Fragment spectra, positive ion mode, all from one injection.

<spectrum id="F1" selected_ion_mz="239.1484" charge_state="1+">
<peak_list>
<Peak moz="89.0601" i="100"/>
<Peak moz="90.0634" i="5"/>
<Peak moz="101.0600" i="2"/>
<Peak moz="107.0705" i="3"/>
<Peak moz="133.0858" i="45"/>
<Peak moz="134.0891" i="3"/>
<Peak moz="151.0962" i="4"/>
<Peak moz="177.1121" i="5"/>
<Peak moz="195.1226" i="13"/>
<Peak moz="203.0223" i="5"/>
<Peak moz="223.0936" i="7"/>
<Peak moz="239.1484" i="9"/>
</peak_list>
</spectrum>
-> Ion formula C10H23O6+; adduct and structure open. Class: Organooxygen compounds. Possibly formed in the source. (p = 1.00). Eluted at 0.9 min.

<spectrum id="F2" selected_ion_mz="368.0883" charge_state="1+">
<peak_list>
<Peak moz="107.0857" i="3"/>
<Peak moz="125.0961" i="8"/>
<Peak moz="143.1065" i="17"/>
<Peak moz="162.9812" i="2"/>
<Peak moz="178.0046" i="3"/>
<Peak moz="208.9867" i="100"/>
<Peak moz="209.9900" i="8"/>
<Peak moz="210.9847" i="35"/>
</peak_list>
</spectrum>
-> Formula only (level 4): C16H15F2N3O3S, [M+H]+. Eluted at 1.0 min.

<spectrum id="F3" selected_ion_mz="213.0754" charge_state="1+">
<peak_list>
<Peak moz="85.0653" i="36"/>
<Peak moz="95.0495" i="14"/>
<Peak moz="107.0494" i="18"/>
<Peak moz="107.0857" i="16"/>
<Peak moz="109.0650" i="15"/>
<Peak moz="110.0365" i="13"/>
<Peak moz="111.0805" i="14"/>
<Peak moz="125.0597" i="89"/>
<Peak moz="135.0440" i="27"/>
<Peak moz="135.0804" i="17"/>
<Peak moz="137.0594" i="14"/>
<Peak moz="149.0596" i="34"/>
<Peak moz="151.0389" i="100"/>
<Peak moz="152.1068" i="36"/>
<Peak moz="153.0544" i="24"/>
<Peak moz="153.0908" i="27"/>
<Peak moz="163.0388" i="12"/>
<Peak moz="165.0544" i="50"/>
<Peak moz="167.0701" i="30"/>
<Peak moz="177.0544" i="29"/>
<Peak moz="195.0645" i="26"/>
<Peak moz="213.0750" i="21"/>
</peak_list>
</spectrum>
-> Main product ions: 165.0544 C9H9O3+, 151.0389 C8H7O3+, 125.0597 C7H9O2+, 85.0653 C5H9O+. C10H13O5+; most likely C10H12O5 as [M+H]+. No structure assigned. (p = 0.94). Eluted at 1.0 min.

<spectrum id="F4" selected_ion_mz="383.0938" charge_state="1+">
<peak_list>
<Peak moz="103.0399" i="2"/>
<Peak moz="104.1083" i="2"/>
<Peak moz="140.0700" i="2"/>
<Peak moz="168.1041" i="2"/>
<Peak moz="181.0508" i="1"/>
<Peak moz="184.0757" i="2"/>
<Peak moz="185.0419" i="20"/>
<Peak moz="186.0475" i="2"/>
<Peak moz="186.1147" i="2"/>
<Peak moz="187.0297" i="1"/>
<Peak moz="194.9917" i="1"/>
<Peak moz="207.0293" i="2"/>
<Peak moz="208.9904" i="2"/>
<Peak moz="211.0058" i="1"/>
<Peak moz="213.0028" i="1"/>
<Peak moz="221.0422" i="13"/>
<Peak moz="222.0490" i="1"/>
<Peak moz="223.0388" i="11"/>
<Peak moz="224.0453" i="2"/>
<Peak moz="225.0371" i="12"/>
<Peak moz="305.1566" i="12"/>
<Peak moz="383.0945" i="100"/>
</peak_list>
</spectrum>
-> Fragments: 225.0371 C8H10NaO6+, 221.0422 C9H10NaO5+, 207.0293 C10H7O5+, 185.0419 C6H10NaO5+. C15H20NaO10+; most likely C15H20O10 as [M+Na]+. No structure assigned. (p = 0.93). Eluted at 1.0 min.
Possible structures for C15H20O10 [M+Na]+ (probability): 0.06 Glucosyringic acid, COc1cc(C(=O)O)cc(OC)c1OC1OC(CO)C(O)C(O)C1O; 0.06 Benzoic acid + 1O, 2MeO, O-Hex, COc1cc(C(=O)OC2OC(CO)C(O)C(O)C2O)cc(OC)c1O; 0.88 something else

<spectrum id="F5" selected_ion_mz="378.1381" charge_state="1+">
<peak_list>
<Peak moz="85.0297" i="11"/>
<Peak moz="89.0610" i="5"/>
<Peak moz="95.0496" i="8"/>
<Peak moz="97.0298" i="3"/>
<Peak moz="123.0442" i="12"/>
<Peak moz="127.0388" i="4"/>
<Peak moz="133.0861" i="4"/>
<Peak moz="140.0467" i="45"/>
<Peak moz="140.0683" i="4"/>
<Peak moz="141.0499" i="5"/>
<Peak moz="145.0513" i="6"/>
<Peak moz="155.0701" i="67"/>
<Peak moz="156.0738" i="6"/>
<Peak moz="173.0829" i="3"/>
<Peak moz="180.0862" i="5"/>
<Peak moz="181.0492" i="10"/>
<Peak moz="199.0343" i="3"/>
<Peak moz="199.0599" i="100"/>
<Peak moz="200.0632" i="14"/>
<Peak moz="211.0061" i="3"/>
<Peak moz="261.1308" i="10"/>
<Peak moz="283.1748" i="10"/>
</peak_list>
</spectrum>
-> Glucosyringic acid, COc1cc(C(=O)O)cc(OC)c1OC1OC(CO)C(O)C(O)C1O or a close isomer (C15H20O10, [M+NH4]+). Class: Tannins. (p = 0.93). Eluted at 1.0 min.
Possible structures for C15H20O10 [M+NH4]+ (probability): 0.40 Glucosyringic acid, COc1cc(C(=O)O)cc(OC)c1OC1OC(CO)C(O)C(O)C1O; 0.12 Benzoic acid + 1O, 2MeO, O-Hex, COc1cc(C(=O)OC2OC(CO)C(O)C(O)C2O)cc(OC)c1O; 0.48 something else

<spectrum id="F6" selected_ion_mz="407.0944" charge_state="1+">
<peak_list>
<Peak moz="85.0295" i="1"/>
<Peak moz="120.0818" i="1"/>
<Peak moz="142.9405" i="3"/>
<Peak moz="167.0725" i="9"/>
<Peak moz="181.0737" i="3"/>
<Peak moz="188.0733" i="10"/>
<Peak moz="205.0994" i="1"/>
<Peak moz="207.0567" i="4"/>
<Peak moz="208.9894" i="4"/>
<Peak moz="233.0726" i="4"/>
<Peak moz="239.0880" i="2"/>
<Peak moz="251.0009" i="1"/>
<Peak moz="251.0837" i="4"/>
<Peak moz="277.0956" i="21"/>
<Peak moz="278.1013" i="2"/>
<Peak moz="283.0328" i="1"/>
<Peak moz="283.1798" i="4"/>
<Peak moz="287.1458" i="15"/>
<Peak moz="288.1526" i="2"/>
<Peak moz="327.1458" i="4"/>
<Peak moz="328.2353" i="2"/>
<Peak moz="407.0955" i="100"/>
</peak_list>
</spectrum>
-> Unknown. Eluted at 1.1 min.

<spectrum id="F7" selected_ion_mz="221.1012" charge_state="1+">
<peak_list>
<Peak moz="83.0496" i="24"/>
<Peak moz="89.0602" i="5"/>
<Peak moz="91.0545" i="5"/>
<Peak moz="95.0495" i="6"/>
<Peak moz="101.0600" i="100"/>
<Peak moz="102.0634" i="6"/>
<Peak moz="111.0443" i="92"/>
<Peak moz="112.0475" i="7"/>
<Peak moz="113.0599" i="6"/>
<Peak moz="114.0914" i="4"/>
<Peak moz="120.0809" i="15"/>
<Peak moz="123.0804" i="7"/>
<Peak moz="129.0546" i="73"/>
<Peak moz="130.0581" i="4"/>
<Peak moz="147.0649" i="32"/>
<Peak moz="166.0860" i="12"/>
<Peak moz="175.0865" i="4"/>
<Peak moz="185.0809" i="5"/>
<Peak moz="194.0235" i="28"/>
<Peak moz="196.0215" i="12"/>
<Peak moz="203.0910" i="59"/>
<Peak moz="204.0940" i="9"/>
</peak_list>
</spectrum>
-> Fragments: 203.0910 C9H15O5+, 147.0649 C6H11O4+, 129.0546 C6H9O3+, 111.0443 C6H7O2+, 101.0600 C5H9O2+, 83.0496 C5H7O+. Formula only (level 4): ion C9H17O6+; adduct uncertain. Eluted at 1.1 min.

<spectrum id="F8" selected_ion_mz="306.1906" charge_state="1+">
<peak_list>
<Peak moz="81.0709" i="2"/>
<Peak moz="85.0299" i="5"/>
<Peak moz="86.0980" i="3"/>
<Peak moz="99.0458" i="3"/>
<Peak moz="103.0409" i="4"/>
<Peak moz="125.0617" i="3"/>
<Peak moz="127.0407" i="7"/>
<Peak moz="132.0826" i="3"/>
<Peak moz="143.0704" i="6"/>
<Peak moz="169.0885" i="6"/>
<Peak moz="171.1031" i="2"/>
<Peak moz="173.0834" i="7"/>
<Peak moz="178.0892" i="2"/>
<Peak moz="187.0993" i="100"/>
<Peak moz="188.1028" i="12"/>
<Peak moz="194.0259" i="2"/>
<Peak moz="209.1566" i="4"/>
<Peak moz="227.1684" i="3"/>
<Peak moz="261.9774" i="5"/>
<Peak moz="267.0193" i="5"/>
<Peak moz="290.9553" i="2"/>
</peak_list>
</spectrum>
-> No confident match or formula. Eluted at 1.1 min.

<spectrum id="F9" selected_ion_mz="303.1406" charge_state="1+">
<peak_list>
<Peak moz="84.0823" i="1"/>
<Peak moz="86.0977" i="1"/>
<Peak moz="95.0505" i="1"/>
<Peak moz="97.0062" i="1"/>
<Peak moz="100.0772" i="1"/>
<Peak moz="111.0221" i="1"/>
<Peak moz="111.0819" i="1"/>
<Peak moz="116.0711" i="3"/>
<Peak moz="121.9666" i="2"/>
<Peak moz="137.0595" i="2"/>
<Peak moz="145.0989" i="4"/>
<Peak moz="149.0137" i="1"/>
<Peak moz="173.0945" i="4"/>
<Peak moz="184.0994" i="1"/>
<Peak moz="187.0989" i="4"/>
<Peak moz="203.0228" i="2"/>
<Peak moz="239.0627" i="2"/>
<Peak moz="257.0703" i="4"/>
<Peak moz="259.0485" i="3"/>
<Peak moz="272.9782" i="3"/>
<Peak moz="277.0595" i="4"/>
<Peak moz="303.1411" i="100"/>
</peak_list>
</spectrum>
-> Not annotated. Eluted at 1.1 min.

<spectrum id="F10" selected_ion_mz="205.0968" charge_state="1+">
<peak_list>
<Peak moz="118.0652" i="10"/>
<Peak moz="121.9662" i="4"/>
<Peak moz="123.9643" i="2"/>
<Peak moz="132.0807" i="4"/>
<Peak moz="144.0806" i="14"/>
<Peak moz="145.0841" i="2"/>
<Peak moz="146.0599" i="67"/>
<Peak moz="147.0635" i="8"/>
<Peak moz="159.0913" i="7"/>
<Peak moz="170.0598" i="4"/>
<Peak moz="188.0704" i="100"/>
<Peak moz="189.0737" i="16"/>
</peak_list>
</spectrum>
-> Losses: H3N (ammonia) to 188.0704. [M+H]+, C11H12N2O2, c1ccc2[nH]cc(CC(N)C(=O)O)c2c1, Tryptophan [level 2] Alternative with the same formula: O=C(O)CNCc1c[nH]c2ccccc12. Eluted at 1.2 min.

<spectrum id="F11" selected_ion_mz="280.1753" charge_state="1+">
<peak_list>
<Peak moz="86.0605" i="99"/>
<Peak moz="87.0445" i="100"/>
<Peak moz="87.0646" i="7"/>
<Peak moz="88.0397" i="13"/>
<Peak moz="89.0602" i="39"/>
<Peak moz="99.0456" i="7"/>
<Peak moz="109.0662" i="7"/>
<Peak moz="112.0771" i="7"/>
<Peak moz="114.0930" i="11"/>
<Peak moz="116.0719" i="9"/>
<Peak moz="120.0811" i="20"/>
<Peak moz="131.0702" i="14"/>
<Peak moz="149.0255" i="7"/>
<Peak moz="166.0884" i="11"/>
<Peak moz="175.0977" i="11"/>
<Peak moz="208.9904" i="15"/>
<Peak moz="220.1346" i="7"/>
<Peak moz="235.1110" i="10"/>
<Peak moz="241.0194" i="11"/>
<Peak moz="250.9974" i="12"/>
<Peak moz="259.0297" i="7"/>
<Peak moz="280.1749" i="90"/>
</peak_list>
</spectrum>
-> Ion formula C12H26NO6+; adduct and structure open. Another ion of the same compound would help confirm this. (p = 0.97). Eluted at 1.3 min.

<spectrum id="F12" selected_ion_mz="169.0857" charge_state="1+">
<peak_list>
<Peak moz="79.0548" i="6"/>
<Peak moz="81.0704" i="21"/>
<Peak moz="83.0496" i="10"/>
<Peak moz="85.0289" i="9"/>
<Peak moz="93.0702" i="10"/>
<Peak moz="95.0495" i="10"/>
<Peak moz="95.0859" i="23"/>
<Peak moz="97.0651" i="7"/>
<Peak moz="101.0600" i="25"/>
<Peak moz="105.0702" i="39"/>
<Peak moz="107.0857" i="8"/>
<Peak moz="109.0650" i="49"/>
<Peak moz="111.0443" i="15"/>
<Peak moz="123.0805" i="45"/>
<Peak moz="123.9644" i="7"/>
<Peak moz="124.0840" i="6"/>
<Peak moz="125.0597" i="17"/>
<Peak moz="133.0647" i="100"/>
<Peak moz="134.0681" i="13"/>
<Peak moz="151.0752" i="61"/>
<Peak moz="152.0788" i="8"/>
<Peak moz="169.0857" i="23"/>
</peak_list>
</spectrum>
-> Fragment formulas: 151.0752 C9H11O2+, 133.0647 C9H9O+, 123.0805 C8H11O+, 109.0650 C7H9O+, 105.0702 C8H9+, 101.0600 C5H9O2+. Ion formula C9H13O3+; adduct and structure open. (p = 1.00). Eluted at 1.3 min.

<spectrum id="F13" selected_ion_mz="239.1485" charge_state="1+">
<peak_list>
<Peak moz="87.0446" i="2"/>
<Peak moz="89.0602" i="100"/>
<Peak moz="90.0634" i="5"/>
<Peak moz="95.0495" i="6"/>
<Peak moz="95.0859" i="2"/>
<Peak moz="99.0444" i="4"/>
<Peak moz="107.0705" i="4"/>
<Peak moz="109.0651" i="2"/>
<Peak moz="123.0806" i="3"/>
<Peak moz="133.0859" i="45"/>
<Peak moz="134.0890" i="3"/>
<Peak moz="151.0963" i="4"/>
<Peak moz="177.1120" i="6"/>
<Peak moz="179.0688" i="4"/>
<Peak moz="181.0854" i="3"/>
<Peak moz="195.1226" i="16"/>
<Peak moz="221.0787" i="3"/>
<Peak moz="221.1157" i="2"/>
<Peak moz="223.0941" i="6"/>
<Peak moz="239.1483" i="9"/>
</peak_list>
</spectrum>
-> Fragment formulas: 133.0859 C6H13O3+, 89.0602 C4H9O2+. Ion formula C10H23O6+; adduct and structure open. Class: Organooxygen compounds. Possibly formed in the source. (p = 0.99). Eluted at 1.3 min.

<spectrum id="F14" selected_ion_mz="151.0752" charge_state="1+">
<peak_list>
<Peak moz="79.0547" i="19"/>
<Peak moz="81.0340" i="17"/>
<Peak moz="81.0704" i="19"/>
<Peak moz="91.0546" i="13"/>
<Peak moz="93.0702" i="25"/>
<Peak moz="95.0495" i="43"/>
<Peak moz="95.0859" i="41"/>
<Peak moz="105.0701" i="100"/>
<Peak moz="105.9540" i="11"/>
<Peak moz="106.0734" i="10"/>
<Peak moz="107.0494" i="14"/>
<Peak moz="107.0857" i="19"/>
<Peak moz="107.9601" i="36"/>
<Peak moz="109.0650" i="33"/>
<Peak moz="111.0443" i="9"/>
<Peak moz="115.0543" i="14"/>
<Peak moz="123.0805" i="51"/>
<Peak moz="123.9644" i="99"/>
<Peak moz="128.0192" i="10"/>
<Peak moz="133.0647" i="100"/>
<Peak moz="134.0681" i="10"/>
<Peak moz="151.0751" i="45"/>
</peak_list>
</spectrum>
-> Peaks explained: 133.0647 C9H9O+, 123.0805 C8H11O+, 105.0701 C8H9+. Ion formula C9H11O2+; adduct and structure open. (p = 1.00). Eluted at 1.3 min.

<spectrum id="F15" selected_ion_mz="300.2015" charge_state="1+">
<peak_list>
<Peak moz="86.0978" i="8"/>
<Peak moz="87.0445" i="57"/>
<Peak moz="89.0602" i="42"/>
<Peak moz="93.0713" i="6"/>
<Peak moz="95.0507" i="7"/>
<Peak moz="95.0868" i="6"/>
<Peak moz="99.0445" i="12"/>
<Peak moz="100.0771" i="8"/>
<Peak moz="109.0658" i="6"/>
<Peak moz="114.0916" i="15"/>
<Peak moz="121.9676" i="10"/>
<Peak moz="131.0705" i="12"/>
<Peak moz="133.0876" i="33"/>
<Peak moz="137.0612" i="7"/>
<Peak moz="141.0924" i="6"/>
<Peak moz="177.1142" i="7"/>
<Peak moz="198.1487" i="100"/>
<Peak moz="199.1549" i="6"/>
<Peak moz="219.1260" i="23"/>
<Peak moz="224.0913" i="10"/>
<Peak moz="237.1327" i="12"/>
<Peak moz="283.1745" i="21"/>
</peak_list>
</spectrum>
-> Peaks explained: 283.1745 C12H27O7+, 198.1487 C11H20NO2+, 89.0602 C4H9O2+, 87.0445 C4H7O2+. Ion formula C12H30NO7+; adduct and structure open. (p = 0.99). Eluted at 1.3 min.

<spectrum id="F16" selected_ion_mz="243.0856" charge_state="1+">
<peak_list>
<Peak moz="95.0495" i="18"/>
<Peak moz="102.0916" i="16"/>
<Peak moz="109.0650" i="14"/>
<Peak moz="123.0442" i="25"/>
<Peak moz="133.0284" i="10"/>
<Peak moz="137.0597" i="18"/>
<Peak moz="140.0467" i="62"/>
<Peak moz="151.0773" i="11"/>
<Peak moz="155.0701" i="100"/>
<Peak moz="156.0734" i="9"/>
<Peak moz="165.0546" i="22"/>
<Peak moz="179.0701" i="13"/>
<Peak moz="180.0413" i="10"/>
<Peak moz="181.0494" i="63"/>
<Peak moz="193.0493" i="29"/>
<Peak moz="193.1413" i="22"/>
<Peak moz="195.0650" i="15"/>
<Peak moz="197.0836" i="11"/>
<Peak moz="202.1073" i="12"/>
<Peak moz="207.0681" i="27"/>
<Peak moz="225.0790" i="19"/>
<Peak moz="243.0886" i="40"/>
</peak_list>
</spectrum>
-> C11H15O6+; most likely C11H14O6 as [M+H]+. No structure assigned. (p = 0.96). Eluted at 1.3 min.
Possible structures for C11H14O6 [M+H]+ (probability): 0.48 2,3-dihydroxy-1-(4-hydroxy-3,5-dimethoxyphenyl)propan-1-one, COc1cc(C(=O)C(O)CO)cc(OC)c1O; 0.04 methyl 2-hydroxy-2-(4-hydroxy-3,5-dimethoxyphenyl)acetate, COC(=O)C(O)c1cc(OC)c(O)c(OC)c1; 0.48 something else

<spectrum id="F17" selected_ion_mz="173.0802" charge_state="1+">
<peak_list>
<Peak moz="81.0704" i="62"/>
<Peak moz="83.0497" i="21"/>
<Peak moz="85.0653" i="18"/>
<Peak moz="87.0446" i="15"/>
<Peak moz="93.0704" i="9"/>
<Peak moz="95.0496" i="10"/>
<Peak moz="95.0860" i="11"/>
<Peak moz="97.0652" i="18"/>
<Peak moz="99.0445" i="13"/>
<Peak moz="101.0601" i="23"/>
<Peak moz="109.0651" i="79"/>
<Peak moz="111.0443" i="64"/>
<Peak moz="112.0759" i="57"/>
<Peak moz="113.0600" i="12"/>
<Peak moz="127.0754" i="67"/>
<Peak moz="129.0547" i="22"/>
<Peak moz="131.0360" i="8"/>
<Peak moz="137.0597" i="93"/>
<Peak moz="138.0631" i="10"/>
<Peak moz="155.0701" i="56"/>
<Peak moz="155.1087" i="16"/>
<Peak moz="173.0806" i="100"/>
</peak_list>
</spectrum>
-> Peaks explained: 137.0597 C8H9O2+, 109.0651 C7H9O+. Ion formula C8H13O4+; adduct and structure open. (p = 1.00). Eluted at 1.4 min.

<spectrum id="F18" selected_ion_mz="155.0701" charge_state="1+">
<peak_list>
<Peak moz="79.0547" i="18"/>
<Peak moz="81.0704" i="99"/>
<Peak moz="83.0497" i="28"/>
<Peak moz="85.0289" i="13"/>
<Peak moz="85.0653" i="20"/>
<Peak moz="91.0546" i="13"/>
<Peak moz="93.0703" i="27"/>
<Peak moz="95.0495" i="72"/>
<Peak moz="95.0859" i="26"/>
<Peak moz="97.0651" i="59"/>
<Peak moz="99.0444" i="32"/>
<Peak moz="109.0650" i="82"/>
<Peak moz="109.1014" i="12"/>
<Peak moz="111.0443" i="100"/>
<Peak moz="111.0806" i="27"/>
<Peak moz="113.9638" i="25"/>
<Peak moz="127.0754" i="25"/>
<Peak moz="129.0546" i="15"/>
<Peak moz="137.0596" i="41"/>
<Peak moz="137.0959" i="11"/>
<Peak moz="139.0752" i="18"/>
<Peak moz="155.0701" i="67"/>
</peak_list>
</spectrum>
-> Main product ions: 111.0443 C6H7O2+, 109.0650 C7H9O+, 95.0495 C6H7O+, 81.0704 C6H9+. Ion formula C8H11O3+; adduct and structure open. (p = 1.00). Eluted at 1.4 min.

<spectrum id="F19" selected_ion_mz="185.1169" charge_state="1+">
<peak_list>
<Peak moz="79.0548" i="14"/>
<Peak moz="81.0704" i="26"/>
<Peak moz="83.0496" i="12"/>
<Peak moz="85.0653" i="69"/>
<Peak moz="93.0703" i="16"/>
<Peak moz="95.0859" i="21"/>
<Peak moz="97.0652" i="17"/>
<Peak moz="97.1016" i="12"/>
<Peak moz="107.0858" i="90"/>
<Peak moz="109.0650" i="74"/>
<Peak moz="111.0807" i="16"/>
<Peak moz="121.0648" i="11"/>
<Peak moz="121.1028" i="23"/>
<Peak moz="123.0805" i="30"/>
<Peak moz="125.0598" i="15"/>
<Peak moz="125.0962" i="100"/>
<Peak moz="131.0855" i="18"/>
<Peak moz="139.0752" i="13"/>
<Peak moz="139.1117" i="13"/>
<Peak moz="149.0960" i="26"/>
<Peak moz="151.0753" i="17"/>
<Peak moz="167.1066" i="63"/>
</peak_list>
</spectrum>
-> Level 3: related to the [M+H]+ ion of 6-[(2Z)-pent-2-en-1-yl]oxan-2-one, CCC=CCC1CCCC(=O)O1, with +O (+15.9949 Da). (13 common, 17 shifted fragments) That gives C10H16O3 ([M+H]+). Treat the relationship as a lead only. Eluted at 1.4 min.

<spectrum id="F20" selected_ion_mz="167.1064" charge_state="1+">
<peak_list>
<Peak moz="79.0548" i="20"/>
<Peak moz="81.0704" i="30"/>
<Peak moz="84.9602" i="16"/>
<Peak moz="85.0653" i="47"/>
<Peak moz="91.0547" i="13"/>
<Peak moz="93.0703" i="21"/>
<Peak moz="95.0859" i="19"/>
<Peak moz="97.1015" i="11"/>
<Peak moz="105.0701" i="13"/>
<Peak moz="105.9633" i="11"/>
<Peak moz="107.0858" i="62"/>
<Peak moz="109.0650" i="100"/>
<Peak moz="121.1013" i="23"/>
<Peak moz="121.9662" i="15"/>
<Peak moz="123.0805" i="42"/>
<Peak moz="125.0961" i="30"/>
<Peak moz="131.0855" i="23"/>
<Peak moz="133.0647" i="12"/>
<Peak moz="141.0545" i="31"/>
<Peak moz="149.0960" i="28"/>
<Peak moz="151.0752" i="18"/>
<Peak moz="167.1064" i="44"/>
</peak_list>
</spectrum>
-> Ion formula C10H15O2+; adduct and structure open. (p = 1.00). Eluted at 1.4 min.

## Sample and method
Source given for the study: environmental samples
Mass spectrometer: Q Exactive
Study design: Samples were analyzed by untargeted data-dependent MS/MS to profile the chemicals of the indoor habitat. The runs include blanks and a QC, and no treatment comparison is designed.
Setting: roommates apartment
Material: surface swab
Extract: 50% ethanol swab
Study: MS Human Habitat Group 4
Keywords: Room, floor, furniture, environment
